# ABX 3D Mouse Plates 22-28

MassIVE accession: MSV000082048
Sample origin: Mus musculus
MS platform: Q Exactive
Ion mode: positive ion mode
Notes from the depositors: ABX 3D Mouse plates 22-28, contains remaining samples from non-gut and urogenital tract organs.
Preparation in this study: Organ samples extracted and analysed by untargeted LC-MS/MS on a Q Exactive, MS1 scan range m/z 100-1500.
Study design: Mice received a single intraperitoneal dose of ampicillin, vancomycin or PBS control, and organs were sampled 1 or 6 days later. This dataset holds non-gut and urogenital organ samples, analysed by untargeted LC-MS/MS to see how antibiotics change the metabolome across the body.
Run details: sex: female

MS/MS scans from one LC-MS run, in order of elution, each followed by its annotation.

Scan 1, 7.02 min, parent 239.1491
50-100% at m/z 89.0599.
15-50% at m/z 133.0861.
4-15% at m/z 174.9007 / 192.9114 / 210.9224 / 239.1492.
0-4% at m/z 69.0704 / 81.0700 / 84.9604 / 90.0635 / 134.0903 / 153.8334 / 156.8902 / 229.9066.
Ion formula C10H23O6+; adduct and structure open. May be an in-source fragment.
Annotated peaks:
- 239.1492 precursor
- 133.0861 C6H13O3+
- 89.0599 C4H9O2+

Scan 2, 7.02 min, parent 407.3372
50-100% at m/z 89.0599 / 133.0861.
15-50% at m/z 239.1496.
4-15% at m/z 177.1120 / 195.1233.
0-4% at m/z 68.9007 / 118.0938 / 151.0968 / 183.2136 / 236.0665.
[M+H]+ of Laureth-5 (C22H46O6); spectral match. CCCCCCCCCCCCOCCOCCOCCOCCOCCO Branching and double-bond position are not determined by this spectrum.
Annotated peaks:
- 239.1496 C10H23O6+
- 195.1233 C8H19O5+
- 151.0968 C6H15O4+

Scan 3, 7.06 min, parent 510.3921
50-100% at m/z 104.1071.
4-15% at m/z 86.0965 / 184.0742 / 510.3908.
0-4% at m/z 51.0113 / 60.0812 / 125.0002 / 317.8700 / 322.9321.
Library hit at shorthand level: LPC O-18:0 | C26H56NO6P | [M+H]+. Belongs to ether lysophosphatidylcholine.
Annotated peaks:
- 510.3908 precursor
- 184.0742 C5H15NO4P+
- 125.0002 C2H6O4P+
- 104.1071 C5H14NO+
- 86.0965 C5H12N+
- 60.0812 C3H10N+

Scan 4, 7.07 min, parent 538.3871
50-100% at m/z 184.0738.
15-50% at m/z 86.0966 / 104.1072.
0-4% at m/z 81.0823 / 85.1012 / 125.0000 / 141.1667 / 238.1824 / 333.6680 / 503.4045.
[M+H]+ of LPC 19:0, C27H56NO7P (rule-based lipid annotation).
Annotated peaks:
- 184.0738 C5H15NO4P+
- 104.1072 C5H14NO+
- 86.0966 C5H12N+

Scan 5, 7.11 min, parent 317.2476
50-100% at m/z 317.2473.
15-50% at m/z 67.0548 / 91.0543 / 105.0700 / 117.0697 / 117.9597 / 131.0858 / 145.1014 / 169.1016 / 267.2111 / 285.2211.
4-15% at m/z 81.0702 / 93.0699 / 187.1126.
Ion formula C21H33O2+; adduct and structure open.
Annotated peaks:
- 317.2473 precursor
- 285.2211 C20H29O+
- 267.2111 C20H27+
- 187.1126 C13H15O+
- 169.1016 C13H13+
- 145.1014 C11H13+
- 131.0858 C10H11+
- 117.0697 C9H9+
- 105.0700 C8H9+
- 93.0699 C7H9+
- 91.0543 C7H7+
- 81.0702 C6H9+
- 67.0548 C5H7+

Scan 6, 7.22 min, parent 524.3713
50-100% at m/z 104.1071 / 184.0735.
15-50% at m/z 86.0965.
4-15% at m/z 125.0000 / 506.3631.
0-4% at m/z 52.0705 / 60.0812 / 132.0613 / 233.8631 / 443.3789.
[M+H]+ of LPC 18:0, C26H54NO7P (rule-based lipid annotation).
Annotated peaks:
- 184.0735 C5H15NO4P+
- 125.0000 C2H6O4P+
- 104.1071 C5H14NO+
- 86.0965 C5H12N+

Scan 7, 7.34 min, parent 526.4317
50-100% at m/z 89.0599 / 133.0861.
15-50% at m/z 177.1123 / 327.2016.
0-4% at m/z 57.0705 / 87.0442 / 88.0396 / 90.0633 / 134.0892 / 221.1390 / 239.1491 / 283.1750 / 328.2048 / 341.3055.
C27H60NO8+; most likely C27H56O8 as [M+NH4]+. No structure assigned. Likely class: Organooxygen compounds.
Structure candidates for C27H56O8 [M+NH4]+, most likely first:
- CCCCCCCCCCCCCOCCOCCOCCOCCOCCOCCOCCO 0.19
- CCCCCCCCCCCC(C)OCCOCCOCCOCCOCCOCCOCCO (in silico) 0.10
- none of these 0.71
Annotated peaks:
- 327.2016 C14H31O8+

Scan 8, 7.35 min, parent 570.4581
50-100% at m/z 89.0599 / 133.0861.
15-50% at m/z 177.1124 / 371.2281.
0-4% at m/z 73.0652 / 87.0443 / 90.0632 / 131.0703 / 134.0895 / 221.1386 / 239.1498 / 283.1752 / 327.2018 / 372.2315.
C29H64NO9+; most likely C29H60O9 as [M+NH4]+. No structure assigned. Likely class: Organooxygen compounds.
Structure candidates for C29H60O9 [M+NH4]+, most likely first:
- CCCCCCCCCCCC(C)OCCOCCOCCOCCOCCOCCOCCOCCO 0.26
- CCCCCCCCCCCCCOCCOCCOCCOCCOCCOCCOCCOCCO 0.14
- CCCCCCCCCCC(CC)OCCOCCOCCOCCOCCOCCOCCOCCO (in silico) 0.04
- CCCCCCC(CCCCCC)OCCOCCOCCOCCOCCOCCOCCOCCO (in silico) 0.03
- none of these 0.53
Annotated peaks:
- 371.2281 C16H35O9+
- 177.1124 C8H17O4+
- 133.0861 C6H13O3+
- 89.0599 C4H9O2+

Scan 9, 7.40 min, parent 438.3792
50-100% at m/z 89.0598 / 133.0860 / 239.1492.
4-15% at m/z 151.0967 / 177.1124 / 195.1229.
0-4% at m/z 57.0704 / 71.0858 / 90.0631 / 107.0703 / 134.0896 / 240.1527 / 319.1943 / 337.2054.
C23H52NO6+; most likely C23H48O6 as [M+NH4]+. No structure assigned. Likely class: Organooxygen compounds.
Structure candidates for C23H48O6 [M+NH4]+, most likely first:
- 2-[2-[2-[2-(2-tridecoxyethoxy)ethoxy]ethoxy]ethoxy]ethanol, CCCCCCCCCCCCCOCCOCCOCCOCCOCCO 0.14
- CCCCCCCCCCCC(C)OCCOCCOCCOCCOCCO (in silico) 0.09
- CCCCCCCC(CCCCC)OCCOCCOCCOCCOCCO 0.03
- none of these 0.74
Annotated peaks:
- 239.1492 C10H23O6+
- 195.1229 C8H19O5+
- 151.0967 C6H15O4+

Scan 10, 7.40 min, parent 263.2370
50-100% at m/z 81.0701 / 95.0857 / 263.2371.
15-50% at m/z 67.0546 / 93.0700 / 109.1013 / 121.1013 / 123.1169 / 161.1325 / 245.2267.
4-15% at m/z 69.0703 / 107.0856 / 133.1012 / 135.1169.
Ion formula C18H31O+; adduct and structure open.
Annotated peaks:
- 263.2371 precursor
- 245.2267 C18H29+
- 161.1325 C12H17+
- 135.1169 C10H15+
- 133.1012 C10H13+
- 123.1169 C9H15+
- 121.1013 C9H13+
- 109.1013 C8H13+
- 107.0856 C8H11+
- 95.0857 C7H11+
- 93.0700 C7H9+
- 81.0701 C6H9+
- 69.0703 C5H9+
- 67.0546 C5H7+

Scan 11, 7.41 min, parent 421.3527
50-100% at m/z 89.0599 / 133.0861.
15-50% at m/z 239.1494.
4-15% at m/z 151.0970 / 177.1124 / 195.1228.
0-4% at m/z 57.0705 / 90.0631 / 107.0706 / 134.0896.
C23H49O6+; most likely C23H48O6 as [M+H]+. No structure assigned. Likely class: Organooxygen compounds.
Structure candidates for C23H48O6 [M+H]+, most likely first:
- 2-[2-[2-[2-(2-tridecoxyethoxy)ethoxy]ethoxy]ethoxy]ethanol, CCCCCCCCCCCCCOCCOCCOCCOCCOCCO 0.16
- CCCCCCCCCCCC(C)OCCOCCOCCOCCOCCO (in silico) 0.08
- none of these 0.76
Annotated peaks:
- 239.1494 C10H23O6+
- 195.1228 C8H19O5+
- 151.0970 C6H15O4+

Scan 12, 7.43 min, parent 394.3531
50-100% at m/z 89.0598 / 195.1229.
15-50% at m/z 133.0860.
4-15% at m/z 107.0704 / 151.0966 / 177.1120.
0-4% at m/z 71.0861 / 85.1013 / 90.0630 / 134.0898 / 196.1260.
C21H48NO5+; most likely C21H44O5 as [M+NH4]+. No structure assigned.
Structure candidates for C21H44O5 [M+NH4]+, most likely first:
- 2-[2-[2-(2-tridecoxyethoxy)ethoxy]ethoxy]ethanol, CCCCCCCCCCCCCOCCOCCOCCOCCO 0.13
- 2-[2-[2-(2-tridecan-7-yloxyethoxy)ethoxy]ethoxy]ethanol, CCCCCCC(CCCCCC)OCCOCCOCCOCCO 0.06
- CCCCCCCCCCCC(C)OCCOCCOCCOCCO (in silico) 0.04
- none of these 0.77
Annotated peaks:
- 195.1229 C8H19O5+
- 151.0966 C6H15O4+
- 107.0704 C4H11O3+

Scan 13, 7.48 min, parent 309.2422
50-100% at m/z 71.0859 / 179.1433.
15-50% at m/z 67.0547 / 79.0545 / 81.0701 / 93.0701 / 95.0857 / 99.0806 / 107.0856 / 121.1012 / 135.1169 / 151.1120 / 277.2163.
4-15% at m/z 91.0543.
Ion formula C19H33O3+; adduct and structure open. Likely class: Fatty Acyls.
Annotated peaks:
- 277.2163 C18H29O2+
- 179.1433 C12H19O+
- 151.1120 C10H15O+
- 135.1169 C10H15+
- 121.1012 C9H13+
- 107.0856 C8H11+
- 99.0806 C6H11O+
- 95.0857 C7H11+
- 93.0701 C7H9+
- 91.0543 C7H7+
- 81.0701 C6H9+
- 79.0545 C6H7+
- 71.0859 C5H11+
- 67.0547 C5H7+

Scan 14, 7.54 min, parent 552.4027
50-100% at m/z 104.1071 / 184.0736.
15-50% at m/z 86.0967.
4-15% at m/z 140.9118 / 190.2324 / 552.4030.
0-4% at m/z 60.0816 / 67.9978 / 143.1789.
lysophosphatidylcholine; LPC 20:0; C28H58NO7P; [M+H]+.
Annotated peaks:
- 552.4030 precursor
- 184.0736 C5H15NO4P+
- 104.1071 C5H14NO+
- 86.0967 C5H12N+

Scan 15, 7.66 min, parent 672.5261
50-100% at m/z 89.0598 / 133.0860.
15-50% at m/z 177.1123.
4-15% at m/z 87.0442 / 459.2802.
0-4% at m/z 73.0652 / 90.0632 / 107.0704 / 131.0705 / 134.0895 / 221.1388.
C34H74NO11+; most likely C34H70O11 as [M+NH4]+. No structure assigned. Likely class: Organooxygen compounds.
Structure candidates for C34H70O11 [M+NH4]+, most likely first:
- CCCCCCCCCCCCCCOCCOCCOCCOCCOCCOCCOCCOCCOCCOCCO 0.28
- CCCCCCCCCCCCC(C)OCCOCCOCCOCCOCCOCCOCCOCCOCCOCCO (in silico) 0.05
- none of these 0.67
Annotated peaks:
- 459.2802 C20H43O11+
- 177.1123 C8H17O4+
- 133.0860 C6H13O3+
- 89.0598 C4H9O2+
- 87.0442 C4H7O2+

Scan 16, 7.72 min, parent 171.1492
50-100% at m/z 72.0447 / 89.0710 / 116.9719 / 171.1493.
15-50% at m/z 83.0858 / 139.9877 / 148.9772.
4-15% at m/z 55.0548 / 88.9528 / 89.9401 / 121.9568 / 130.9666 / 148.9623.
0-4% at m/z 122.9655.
C9H19N2O+; most likely C9H18N2O as [M+H]+. No structure assigned.
Structure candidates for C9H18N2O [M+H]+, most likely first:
- 3-Cyclohexyl-1,1-dimethylurea, CN(C)C(=O)NC1CCCCC1 0.34
- 1-Cyclohexyl-3-ethylurea, CCNC(=O)NC1CCCCC1 0.04
- none of these 0.62
Annotated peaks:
- 171.1493 precursor
- 89.0710 C3H9N2O+
- 83.0858 C6H11+
- 72.0447 C3H6NO+
- 55.0548 C4H7+

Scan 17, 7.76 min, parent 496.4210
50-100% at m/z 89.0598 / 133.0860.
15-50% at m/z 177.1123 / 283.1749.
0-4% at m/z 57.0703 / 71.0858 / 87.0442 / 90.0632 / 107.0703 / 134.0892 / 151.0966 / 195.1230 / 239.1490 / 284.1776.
C26H58NO7+; most likely C26H54O7 as [M+NH4]+. No structure assigned. Likely class: Organooxygen compounds.
Structure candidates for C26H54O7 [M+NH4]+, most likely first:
- 3,6,9,12,15,18-Hexaoxadotriacontan-1-ol, CCCCCCCCCCCCCCOCCOCCOCCOCCOCCOCCO 0.30
- CCCCCCCCCCCCC(C)OCCOCCOCCOCCOCCOCCO (in silico) 0.07
- none of these 0.63
Annotated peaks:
- 283.1749 C12H27O7+

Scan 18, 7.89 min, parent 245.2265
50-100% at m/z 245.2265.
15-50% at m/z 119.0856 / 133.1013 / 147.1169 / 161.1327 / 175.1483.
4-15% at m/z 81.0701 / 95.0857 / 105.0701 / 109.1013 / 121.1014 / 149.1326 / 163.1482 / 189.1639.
Ion formula C18H29+; adduct and structure open.
Annotated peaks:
- 245.2265 precursor
- 189.1639 C14H21+
- 175.1483 C13H19+
- 163.1482 C12H19+
- 161.1327 C12H17+
- 149.1326 C11H17+
- 147.1169 C11H15+
- 133.1013 C10H13+
- 121.1014 C9H13+
- 119.0856 C9H11+
- 109.1013 C8H13+
- 105.0701 C8H9+
- 95.0857 C7H11+
- 81.0701 C6H9+

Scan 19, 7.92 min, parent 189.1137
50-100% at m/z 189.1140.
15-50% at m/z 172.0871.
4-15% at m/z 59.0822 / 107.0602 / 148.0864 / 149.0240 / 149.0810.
Ion formula C10H13N4+; adduct and structure open.
Annotated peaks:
- 189.1140 precursor
- 172.0871 C10H10N3+
- 148.0864 C8H10N3+
- 107.0602 C6H7N2+

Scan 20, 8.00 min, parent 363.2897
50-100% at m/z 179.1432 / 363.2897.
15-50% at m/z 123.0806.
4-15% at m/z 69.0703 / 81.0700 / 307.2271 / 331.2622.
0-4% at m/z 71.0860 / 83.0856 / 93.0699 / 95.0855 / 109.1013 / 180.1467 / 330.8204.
C23H39O3+; most likely C23H38O3 as [M+H]+. No structure assigned. Likely class: Fatty Acyls.
Structure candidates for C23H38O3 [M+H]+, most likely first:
- methyl 11-(3,4-dimethyl-5-pentylfuran-2-yl)undec-10-enoate, CCCCCc1oc(C=CCCCCCCCCC(=O)OC)c(C)c1C 0.56
- none of these 0.44
Annotated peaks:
- 363.2897 precursor
- 307.2271 C19H31O3+
- 179.1432 C12H19O+
- 123.0806 C8H11O+
- 95.0855 C7H11+
- 93.0699 C7H9+
- 81.0700 C6H9+
- 69.0703 C5H9+

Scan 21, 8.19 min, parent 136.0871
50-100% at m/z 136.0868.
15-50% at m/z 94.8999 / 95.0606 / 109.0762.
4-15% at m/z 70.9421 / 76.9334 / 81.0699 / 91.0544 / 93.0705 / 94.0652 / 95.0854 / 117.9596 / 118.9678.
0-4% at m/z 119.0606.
Ion formula C7H10N3+; adduct and structure open.
Annotated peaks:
- 136.0868 precursor
- 119.0606 C7H7N2+
- 109.0762 C6H9N2+
- 95.0606 C5H7N2+
- 94.0652 C6H8N+
- 81.0699 C6H9+

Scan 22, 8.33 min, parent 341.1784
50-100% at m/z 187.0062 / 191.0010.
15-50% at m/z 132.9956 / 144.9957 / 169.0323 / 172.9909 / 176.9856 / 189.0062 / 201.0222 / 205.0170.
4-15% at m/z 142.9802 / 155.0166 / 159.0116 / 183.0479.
Not annotated.

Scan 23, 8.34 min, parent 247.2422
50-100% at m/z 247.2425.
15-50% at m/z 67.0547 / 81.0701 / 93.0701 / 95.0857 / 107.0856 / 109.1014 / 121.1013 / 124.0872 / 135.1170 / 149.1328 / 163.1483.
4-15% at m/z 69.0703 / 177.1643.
Ion formula C18H31+; adduct and structure open.
Annotated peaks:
- 247.2425 precursor
- 177.1643 C13H21+
- 163.1483 C12H19+
- 149.1328 C11H17+
- 135.1170 C10H15+
- 121.1013 C9H13+
- 109.1014 C8H13+
- 107.0856 C8H11+
- 95.0857 C7H11+
- 93.0701 C7H9+
- 81.0701 C6H9+
- 69.0703 C5H9+
- 67.0547 C5H7+

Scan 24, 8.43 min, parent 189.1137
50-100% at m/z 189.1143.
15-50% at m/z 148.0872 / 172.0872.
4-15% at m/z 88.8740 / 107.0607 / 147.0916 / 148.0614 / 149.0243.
Ion formula C10H13N4+; adduct and structure open.
Annotated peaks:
- 189.1143 precursor
- 172.0872 C10H10N3+
- 148.0872 C8H10N3+
- 147.0916 C9H11N2+
- 107.0607 C6H7N2+

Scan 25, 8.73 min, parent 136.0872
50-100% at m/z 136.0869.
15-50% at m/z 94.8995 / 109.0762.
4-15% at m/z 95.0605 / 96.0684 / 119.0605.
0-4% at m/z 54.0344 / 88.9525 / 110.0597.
Ion formula C7H10N3+; adduct and structure open.
Annotated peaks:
- 136.0869 precursor
- 119.0605 C7H7N2+
- 109.0762 C6H9N2+
- 95.0605 C5H7N2+
- 54.0344 C3H4N+

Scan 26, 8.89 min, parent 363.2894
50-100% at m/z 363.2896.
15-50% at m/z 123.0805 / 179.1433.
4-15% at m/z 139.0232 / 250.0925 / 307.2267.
Ion formula C23H39O3+; adduct and structure open.
Annotated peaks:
- 363.2896 precursor
- 307.2267 C19H31O3+
- 179.1433 C12H19O+
- 123.0805 C8H11O+

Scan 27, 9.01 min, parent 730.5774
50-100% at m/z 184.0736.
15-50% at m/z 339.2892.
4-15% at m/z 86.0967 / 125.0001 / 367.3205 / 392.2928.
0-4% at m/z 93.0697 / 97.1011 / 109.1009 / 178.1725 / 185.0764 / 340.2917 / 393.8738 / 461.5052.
Ion formula C41H81NO7P+; adduct and structure open. Likely class: Glycerophospholipids.
Annotated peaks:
- 392.2928 C20H43NO4P+
- 367.3205 C23H43O3+
- 339.2892 C21H39O3+
- 184.0736 C5H15NO4P+
- 125.0001 C2H6O4P+
- 86.0967 C5H12N+

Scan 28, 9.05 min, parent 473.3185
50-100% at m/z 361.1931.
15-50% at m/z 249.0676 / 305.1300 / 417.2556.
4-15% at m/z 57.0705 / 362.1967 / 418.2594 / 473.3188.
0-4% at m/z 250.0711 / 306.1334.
C29H46O3P+; most likely C29H45O3P as [M+H]+. No structure assigned. Likely class: Benzene and substituted derivatives.
Structure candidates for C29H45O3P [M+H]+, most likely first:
- CC(C)(C)c1ccc(OP(C)(=O)Oc2ccc(C(C)(C)C)cc2C(C)(C)C)c(C(C)(C)C)c1 0.25
- bis(2,4-ditert-butylphenyl) methyl phosphite, COP(Oc1ccc(C(C)(C)C)cc1C(C)(C)C)Oc1ccc(C(C)(C)C)cc1C(C)(C)C 0.14
- Cc1cc(C(C)(C)C)c(OP(O)Oc2ccc(C(C)(C)C)cc2C(C)(C)C)c(C(C)(C)C)c1 0.11
- none of these 0.50
Annotated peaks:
- 473.3188 precursor
- 417.2556 C25H38O3P+
- 361.1931 C21H30O3P+
- 305.1300 C17H22O3P+
- 249.0676 C13H14O3P+
- 57.0705 C4H9+

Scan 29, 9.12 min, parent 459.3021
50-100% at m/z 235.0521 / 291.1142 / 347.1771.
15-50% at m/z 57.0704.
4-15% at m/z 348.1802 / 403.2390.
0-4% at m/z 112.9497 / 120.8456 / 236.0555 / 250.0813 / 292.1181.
C28H44O3P+; most likely C28H43O3P as [M+H]+. No structure assigned.
Structure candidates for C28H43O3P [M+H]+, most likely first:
- bis(2,4-ditert-butylphenyl) hydrogen phosphite, CC(C)(C)c1ccc(OP(O)Oc2ccc(C(C)(C)C)cc2C(C)(C)C)c(C(C)(C)C)c1 0.49
- bis(3,5-ditert-butylphenyl) hydrogen phosphite, CC(C)(C)c1cc(OP(O)Oc2cc(C(C)(C)C)cc(C(C)(C)C)c2)cc(C(C)(C)C)c1 0.03
- bis(3,4-ditert-butylphenyl) hydrogen phosphite, CC(C)(C)c1ccc(OP(O)Oc2ccc(C(C)(C)C)c(C(C)(C)C)c2)cc1C(C)(C)C 0.03
- none of these 0.45
Annotated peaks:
- 403.2390 C24H36O3P+
- 347.1771 C20H28O3P+
- 291.1142 C16H20O3P+
- 235.0521 C12H12O3P+
- 57.0704 C4H9+

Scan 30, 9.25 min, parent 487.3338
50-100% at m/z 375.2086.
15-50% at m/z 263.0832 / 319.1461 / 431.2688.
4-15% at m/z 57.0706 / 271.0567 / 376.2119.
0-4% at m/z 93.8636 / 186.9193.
C30H48O3P+; most likely C30H47O3P as [M+H]+. No structure assigned. Likely class: Benzene and substituted derivatives.
Structure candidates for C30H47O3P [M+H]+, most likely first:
- CCP(=O)(Oc1ccc(C(C)(C)C)cc1C(C)(C)C)Oc1ccc(C(C)(C)C)cc1C(C)(C)C (in silico) 0.08
- bis(2,4-ditert-butyl-6-methylphenyl) hydrogen phosphite, Cc1cc(C(C)(C)C)cc(C(C)(C)C)c1OP(O)Oc1c(C)cc(C(C)(C)C)cc1C(C)(C)C 0.06
- bis(2,4-ditert-butylphenyl) ethyl phosphite, CCOP(Oc1ccc(C(C)(C)C)cc1C(C)(C)C)Oc1ccc(C(C)(C)C)cc1C(C)(C)C 0.04
- bis(2,6-ditert-butyl-4-methylphenyl) hydrogen phosphite, Cc1cc(C(C)(C)C)c(OP(O)Oc2c(C(C)(C)C)cc(C)cc2C(C)(C)C)c(C(C)(C)C)c1 0.04
- none of these 0.78
Annotated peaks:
- 375.2086 C22H32O3P+
- 319.1461 C18H24O3P+
- 263.0832 C14H16O3P+
- 57.0706 C4H9+

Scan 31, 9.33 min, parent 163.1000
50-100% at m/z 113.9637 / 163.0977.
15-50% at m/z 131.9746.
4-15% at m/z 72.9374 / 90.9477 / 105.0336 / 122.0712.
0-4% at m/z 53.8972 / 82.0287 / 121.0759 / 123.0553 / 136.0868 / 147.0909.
No annotation.

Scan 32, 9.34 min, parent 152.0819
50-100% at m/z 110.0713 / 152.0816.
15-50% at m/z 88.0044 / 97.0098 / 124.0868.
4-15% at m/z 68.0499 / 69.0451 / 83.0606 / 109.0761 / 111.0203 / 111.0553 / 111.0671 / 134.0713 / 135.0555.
Ion formula C7H10N3O+; adduct and structure open.
Structure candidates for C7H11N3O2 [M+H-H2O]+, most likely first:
- 3-amino-4-(1H-imidazol-5-yl)butanoic acid, NC(CC(=O)O)Cc1cnc[nH]1 0.30
- 1-Methyl-L-histidine, Cn1cnc(CC(N)C(=O)O)c1 0.04
- none of these 0.66
Annotated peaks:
- 152.0816 precursor
- 135.0555 C7H7N2O+
- 134.0713 C7H8N3+
- 124.0868 C6H10N3+
- 111.0553 C5H7N2O+
- 110.0713 C5H8N3+
- 109.0761 C6H9N2+
- 83.0606 C4H7N2+
- 69.0451 C3H5N2+
- 68.0499 C4H6N+

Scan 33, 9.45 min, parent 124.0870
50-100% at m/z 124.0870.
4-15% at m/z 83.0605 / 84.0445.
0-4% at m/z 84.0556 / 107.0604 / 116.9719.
Ion formula C6H10N3+; adduct and structure open. Likely class: Diazines.
Annotated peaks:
- 124.0870 precursor
- 107.0604 C6H7N2+
- 84.0556 C3H6N3+
- 83.0605 C4H7N2+
